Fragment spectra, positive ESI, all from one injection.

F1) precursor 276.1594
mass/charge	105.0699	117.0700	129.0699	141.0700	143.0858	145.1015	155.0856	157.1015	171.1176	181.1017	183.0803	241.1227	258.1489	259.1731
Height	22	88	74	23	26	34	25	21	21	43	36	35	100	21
label	C8H9+	C9H9+	C10H9+	C11H9+	C11H11+	C11H13+	C12H11+	C12H13+	C13H15+	C14H13+	C13H11O+	C16H17O2+	C16H20NO2+	-
-> Likely formula C16H21NO3 ([M+H]+, ion C16H22NO3+). Observed at 4.2 min.

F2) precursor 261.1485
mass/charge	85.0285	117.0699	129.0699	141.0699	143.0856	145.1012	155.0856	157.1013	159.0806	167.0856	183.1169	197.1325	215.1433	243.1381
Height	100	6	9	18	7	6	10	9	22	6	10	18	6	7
label	C4H5O2+	C9H9+	C10H9+	C11H9+	C11H11+	C11H13+	C12H11+	C12H13+	C11H11O+	C13H11+	C14H15+	C15H17+	C15H19O+	C16H19O2+
-> Composition C16H21O3+; not identified further. Observed at 4.2 min.

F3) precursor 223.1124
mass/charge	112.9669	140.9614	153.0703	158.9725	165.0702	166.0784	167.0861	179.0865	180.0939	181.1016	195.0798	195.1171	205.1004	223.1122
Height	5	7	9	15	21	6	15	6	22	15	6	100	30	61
label	-	-	C12H9+	-	C13H9+	-	C13H11+	C14H11+	C14H12+•	C14H13+	C14H11O+	C15H15+	C16H13+	C16H15O+ precursor
-> Composition C16H15O+; not identified further. Observed at 4.2 min.

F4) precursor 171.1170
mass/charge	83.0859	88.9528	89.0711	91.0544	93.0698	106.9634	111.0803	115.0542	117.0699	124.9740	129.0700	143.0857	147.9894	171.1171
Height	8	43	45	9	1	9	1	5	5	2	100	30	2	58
label	C6H11+	-	-	C7H7+	-	-	-	C9H7+	C9H9+	-	C10H9+	C11H11+	-	C13H15+ precursor
-> Composition C13H15+; not identified further. May be an in-source fragment. Observed at 4.2 min.

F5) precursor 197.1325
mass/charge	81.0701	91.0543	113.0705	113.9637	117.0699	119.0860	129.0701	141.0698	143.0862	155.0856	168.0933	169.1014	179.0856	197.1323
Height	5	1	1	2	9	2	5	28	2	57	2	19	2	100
label	C6H9+	-	-	-	C9H9+	-	C10H9+	C11H9+	-	C12H11+	-	C13H13+	-	C15H17+ precursor
-> Composition C15H17+; not identified further. Observed at 4.2 min.

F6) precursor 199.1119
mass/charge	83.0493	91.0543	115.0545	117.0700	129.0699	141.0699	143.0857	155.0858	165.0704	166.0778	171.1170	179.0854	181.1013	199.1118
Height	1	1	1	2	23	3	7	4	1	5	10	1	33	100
label	-	C7H7+	-	C9H9+	C10H9+	C11H9+	C11H11+	C12H11+	C13H9+	C13H10+•	C13H15+	-	C14H13+	C14H15O+ precursor
-> Composition C14H15O+; not identified further. Observed at 4.2 min.

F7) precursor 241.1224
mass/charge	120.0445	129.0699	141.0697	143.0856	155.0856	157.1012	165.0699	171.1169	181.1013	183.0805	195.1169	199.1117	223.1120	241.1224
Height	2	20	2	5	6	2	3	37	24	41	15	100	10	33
label	-	C10H9+	-	C11H11+	C12H11+	-	-	C13H15+	C14H13+	C13H11O+	C15H15+	C14H15O+	C16H15O+	C16H17O2+ precursor
-> Composition C16H17O2+; not identified further. May be an in-source fragment of F1. Observed at 4.2 min.

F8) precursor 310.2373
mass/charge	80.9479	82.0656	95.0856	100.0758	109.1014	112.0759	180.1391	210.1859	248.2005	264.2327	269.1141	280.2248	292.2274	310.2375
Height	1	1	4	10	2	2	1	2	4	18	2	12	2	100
label	-	C5H8N+	C7H11+	C5H10NO+	C8H13+	C6H10NO+	C11H18NO+	C13H24NO+	C16H26NO+	C17H30NO+	-	-	C18H30NO2+	C18H32NO3+ precursor
-> Composition C18H32NO3+; not identified further. Observed at 4.2 min.

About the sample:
Organisms in the study include: Pseudomonas, Bacillus
Instrument: Q Exactive
Medium: LB agar
Time: 96 h
Study: Pseud Bac timecourse 2
